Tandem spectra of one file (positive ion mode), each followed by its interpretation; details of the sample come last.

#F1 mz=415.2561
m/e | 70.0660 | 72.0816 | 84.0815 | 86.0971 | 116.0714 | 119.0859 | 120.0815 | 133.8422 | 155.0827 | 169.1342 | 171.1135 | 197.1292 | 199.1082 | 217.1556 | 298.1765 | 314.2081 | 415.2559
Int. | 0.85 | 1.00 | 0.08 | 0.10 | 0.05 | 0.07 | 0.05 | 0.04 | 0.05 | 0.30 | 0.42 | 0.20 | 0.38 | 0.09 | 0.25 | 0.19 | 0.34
assignment | C4H8N+ | C4H10N+ | C5H10N+ | C5H12N+ | C5H10NO2+ | C9H11+ | C8H10N+ | - | C7H11N2O2+ | C9H17N2O+ | C8H15N2O2+ | C10H17N2O2+ | C9H15N2O3+ | C10H21N2O3+ | C14H24N3O4+ | C15H28N3O4+ | C19H35N4O6+ (precursor)
C19H35N4O6+; most likely C19H34N4O6 as [M+H]+. No structure assigned. Eluted at 5.5 min.
Candidates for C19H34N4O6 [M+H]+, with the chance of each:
  CC(C)C(NC(=O)C(NC(=O)C1CCCN1C(=O)C(N)C(C)O)C(C)C)C(=O)O (in silico): 21%
  something else: 79%

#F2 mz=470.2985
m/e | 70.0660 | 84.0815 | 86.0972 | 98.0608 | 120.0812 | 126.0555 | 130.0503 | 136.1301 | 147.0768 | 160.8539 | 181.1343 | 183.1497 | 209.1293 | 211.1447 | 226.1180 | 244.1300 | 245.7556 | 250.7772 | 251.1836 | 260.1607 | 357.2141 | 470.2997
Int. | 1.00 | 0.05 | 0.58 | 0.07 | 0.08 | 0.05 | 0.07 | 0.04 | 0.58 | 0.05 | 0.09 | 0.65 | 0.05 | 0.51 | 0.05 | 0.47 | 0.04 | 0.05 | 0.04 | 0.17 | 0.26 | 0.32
assignment | C4H8N+ | C5H10N+ | C5H12N+ | C5H8NO+ | C8H10N+ | C6H8NO2+ | C5H8NO3+ | - | C5H11N2O3+ | - | C10H17N2O+ | C10H19N2O+ | C11H17N2O2+ | C11H19N2O2+ | - | C10H18N3O4+ | - | - | - | C11H22N3O4+ | C16H29N4O5+ | C22H40N5O6+ (precursor)
C22H40N5O6+; most likely C22H39N5O6 as [M+H]+. No structure assigned. Eluted at 5.6 min.

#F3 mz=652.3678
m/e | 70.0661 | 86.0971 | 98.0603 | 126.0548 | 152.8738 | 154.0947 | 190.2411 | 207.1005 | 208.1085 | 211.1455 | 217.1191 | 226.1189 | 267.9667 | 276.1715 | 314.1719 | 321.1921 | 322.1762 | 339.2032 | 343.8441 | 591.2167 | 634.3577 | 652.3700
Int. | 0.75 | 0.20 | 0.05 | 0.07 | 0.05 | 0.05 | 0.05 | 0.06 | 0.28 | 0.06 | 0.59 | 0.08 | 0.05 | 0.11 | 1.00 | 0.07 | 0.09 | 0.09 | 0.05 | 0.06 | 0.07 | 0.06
assignment | C4H8N+ | C5H12N+ | C5H8NO+ | C6H8NO2+ | - | - | - | C8H11N6O+ | C10H14N3O2+ | C11H19N2O2+ | C9H17N2O4+ | C10H16N3O3+ | - | C15H22N3O2+ | C14H24N3O5+ | C15H29O7+ | - | - | - | - | C30H48N7O8+ (loss of H2O) | C30H50N7O9+ (precursor)
C30H50N7O9+; most likely C30H49N7O9 as [M+H]+. No structure assigned. Class: Polypeptides. Eluted at 5.6 min.

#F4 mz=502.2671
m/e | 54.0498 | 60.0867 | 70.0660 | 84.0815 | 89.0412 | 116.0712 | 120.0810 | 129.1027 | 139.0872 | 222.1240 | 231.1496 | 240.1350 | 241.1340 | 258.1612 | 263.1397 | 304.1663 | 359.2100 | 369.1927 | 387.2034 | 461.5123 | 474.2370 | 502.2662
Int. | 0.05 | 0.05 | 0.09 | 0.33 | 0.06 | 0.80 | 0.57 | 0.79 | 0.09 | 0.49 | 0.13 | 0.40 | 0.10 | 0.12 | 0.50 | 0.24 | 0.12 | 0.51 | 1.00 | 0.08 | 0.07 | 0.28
assignment | - | - | C4H8N+ | C5H10N+ | - | C5H10NO2+ | C8H10N+ | C6H13N2O+ | C7H11N2O+ | C11H16N3O2+ | C14H19N2O+ | C11H18N3O3+ | C15H17N2O+ | C15H20N3O+ | C14H19N2O3+ | C16H22N3O3+ | C19H27N4O3+ | C20H25N4O3+ | C20H27N4O4+ | - | C23H32N5O6+ (loss of C2H4) | C25H36N5O6+ (precursor)
C25H36N5O6+; most likely C25H35N5O6 as [M+H]+. No structure assigned. Eluted at 5.6 min.
Candidates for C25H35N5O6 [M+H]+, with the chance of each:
  NCCCCC(NC(=O)C1CCC(=O)N1)C(=O)NC(Cc1ccccc1)C(=O)N1CCCC1C(=O)O (in silico): 20%
  something else: 80%

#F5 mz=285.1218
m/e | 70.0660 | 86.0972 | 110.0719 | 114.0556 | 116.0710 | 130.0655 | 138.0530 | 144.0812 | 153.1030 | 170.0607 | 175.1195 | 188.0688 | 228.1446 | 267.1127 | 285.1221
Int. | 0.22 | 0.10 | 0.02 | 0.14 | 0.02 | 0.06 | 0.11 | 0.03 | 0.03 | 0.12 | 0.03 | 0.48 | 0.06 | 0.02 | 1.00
assignment | C4H8N+ | C5H12N+ | - | C5H8NO2+ | C5H10NO2+ | C9H8N+ | C5H9NNaO2+ | C10H10N+ | C8H13N2O+ | C11H8NO+ | - | C9H11NNaO2+ (loss of C5H7NO) | - | - | C14H18N2NaO3+ (precursor)
C14H18N2NaO3+; most likely C14H18N2O3 as [M+Na]+. No structure assigned. Eluted at 5.6 min.
Candidates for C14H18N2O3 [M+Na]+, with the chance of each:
  Prolylyphenylalanine, O=C(O)C(Cc1ccccc1)NC(=O)C1CCCN1: 10%
  something else: 90%

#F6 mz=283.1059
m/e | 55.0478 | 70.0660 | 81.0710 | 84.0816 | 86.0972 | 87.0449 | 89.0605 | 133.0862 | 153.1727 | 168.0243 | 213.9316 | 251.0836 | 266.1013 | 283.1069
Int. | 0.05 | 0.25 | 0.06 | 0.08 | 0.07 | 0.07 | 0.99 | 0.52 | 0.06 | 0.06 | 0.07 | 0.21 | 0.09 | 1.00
assignment | - | C4H8N+ | C6H9+ | C5H10N+ | C5H12N+ | C4H7O2+ | - | - | - | - | - | - | - | C14H16N2NaO3+ (precursor)
cyclo(tyrosyl-prolyl), O=C1NC(Cc2ccc(O)cc2)C(=O)N2CCCC12 or a close isomer (C14H16N2O3, [M+Na]+). This ion alone may not settle the call. Eluted at 5.6 min.

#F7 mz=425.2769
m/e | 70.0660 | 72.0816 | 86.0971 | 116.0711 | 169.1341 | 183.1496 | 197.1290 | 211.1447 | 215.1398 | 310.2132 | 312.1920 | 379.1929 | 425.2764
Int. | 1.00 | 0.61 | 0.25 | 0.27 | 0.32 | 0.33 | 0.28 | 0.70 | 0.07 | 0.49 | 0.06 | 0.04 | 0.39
assignment | C4H8N+ | C4H10N+ | C5H12N+ | C5H10NO2+ | C9H17N2O+ | C10H19N2O+ | C10H17N2O2+ | C11H19N2O2+ | C10H19N2O3+ | C16H28N3O3+ | C15H26N3O4+ | - | C21H37N4O5+ (precursor)
C21H37N4O5+; most likely C21H36N4O5 as [M+H]+. No structure assigned. Eluted at 5.6 min.
Candidates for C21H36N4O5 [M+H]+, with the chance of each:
  CC(C)CC(N)C(=O)N1CCCC1C(=O)NC(C(=O)N1CCCC1C(=O)O)C(C)C (in silico): 11%
  CCC(C)C(N)C(=O)N1CCCC1C(=O)NC(C(=O)N1CCCC1C(=O)O)C(C)C (in silico): 3%
  something else: 86%

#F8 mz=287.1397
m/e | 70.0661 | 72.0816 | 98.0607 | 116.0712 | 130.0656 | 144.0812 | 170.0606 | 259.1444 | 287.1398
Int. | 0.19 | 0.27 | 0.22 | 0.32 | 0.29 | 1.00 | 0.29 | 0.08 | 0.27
assignment | C4H8N+ | C4H10N+ | C5H8NO+ | C5H10NO2+ | C9H8N+ | C10H10N+ | C11H8NO+ | C15H19N2O2+ (loss of CO) | C16H19N2O3+ (precursor)
Composition C16H19N2O3+; not identified further. Eluted at 5.6 min.

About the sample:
Organism or sample type: Bacillus amyloliquefaciens
Instrument: Q Exactive
Preparation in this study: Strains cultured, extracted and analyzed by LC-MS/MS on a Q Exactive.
Strain: GZYCT-4
Project: Tiny Earth JGI strains Batch 1
Keywords: Tiny Earth, JGI, Antibiotic Discovery
Repository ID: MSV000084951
